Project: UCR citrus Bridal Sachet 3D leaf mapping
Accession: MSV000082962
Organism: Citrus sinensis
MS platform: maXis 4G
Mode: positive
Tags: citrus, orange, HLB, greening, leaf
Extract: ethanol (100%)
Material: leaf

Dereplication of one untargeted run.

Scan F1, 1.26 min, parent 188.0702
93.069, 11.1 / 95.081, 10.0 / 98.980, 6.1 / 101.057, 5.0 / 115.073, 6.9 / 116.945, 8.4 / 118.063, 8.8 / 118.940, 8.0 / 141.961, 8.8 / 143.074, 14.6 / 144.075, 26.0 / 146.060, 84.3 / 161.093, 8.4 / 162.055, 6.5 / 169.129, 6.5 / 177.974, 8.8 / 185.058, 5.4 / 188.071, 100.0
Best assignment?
The ion is C11H10NO2+. Estimated probability 0.97.
Fragment ions: 146.060 = C9H8NO+ loss of C2H2O; 162.055 = C9H8NO2+ loss of C2H2; 188.071 = precursor

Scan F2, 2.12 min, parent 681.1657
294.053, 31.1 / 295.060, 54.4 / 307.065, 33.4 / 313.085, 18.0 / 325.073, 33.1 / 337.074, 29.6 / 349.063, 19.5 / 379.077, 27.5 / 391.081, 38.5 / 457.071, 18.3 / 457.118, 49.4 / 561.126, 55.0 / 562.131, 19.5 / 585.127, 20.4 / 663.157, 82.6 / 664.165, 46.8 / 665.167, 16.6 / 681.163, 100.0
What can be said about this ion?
Ion C30H33O18+, likely [M+H]+ of C30H32O18; structure open. Estimated probability 0.95.
Ranked candidates for C30H32O18 [M+H]+: O=C(O)CC(=O)OCC1OC(c2c(O)c(C3OC(CO)C(O)C(O)C3O)c3oc(-c4ccc(O)cc4)cc(=O)c3c2O)C(O)C(O)C1O (in silico) 12%; O=C(O)CC(=O)OCC1OC(c2c(O)c(C3OC(CO)C(O)C(O)C3O)c(O)c3c(=O)cc(-c4ccc(O)cc4)oc23)C(O)C(O)C1O (in silico) 6%; O=C(O)CC(=O)OC1C(CO)OC(c2c(O)c(C3OC(CO)C(O)C(O)C3O)c3oc(-c4ccc(O)cc4)cc(=O)c3c2O)C(O)C1O 4%; none of these 78%
Fragment ions: 295.060 = C17H11O5+; 307.065 = C11H15O10+; 313.085 = C21H13O3+; 325.073 = C11H17O11+; 337.074 = C12H17O11+; 379.077 = C21H15O7+; 391.081 = C22H15O7+; 457.071 = C22H17O11+; 457.118 = C16H25O15+; 561.126 = C26H25O14+; 585.127 = C28H25O14+ loss of C2H8O4; 663.157 = C30H31O17+ loss of H2O; 681.163 = precursor

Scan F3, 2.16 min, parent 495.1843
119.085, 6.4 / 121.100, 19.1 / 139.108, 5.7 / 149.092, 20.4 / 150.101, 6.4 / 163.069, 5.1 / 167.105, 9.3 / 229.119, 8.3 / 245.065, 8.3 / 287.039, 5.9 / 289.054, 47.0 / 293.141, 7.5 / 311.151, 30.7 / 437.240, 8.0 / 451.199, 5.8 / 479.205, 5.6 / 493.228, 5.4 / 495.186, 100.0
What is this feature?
Ion C22H32NaO11+, likely [M+Na]+ of C22H32O11; structure open. Estimated probability 0.91.
Fragment ions: 119.085 = C9H11+; 139.108 = C7H16NaO+; 149.092 = C8H14NaO+; 229.119 = C13H18NaO2+; 287.039 = C11H11O9+; 495.186 = precursor

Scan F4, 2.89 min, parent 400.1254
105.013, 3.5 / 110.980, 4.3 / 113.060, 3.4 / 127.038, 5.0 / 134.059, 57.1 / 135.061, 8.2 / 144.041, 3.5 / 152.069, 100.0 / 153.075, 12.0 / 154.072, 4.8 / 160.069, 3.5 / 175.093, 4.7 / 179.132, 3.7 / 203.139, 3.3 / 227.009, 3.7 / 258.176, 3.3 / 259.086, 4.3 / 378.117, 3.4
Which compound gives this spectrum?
Ion C17H22NO10+, likely [M+H]+ of C17H21NO10; structure open. Estimated probability 0.92.
Ranked candidates for C17H21NO10 [M+H]+: CNc1ccccc1C(=O)OC1OC(COC(=O)CC(=O)O)C(O)C(O)C1O (in silico) 14%; none of these 86%
Fragment ions: 127.038 = C6H7O3+; 134.059 = C8H8NO+; 152.069 = C8H10NO2+

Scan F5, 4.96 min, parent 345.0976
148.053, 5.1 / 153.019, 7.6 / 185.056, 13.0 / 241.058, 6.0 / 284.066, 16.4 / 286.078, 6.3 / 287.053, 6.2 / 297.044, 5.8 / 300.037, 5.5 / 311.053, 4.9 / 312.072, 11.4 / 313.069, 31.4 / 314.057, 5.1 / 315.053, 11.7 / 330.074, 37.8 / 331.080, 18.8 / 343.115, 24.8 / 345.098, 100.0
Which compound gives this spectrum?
Ion C18H17O7+, likely [M+H]+ of C18H16O7; structure open. Estimated probability 0.90.
Ranked candidates for C18H16O7 [M+H]+: Cirsilineol, COc1cc(-c2cc(=O)c3c(O)c(OC)c(OC)cc3o2)ccc1O 10%; 3',8-Dihydroxy-4',6,7-trimethoxyisoflavone, COc1ccc(-c2coc3c(O)c(OC)c(OC)cc3c2=O)cc1O 7%; none of these 83%
Fragment ions: 153.019 = C7H5O4+; 287.053 = C15H11O6+ loss of C3H6O; 311.053 = C17H11O6+ loss of CH6O; 313.069 = C17H13O6+ loss of CH4O; 345.098 = precursor
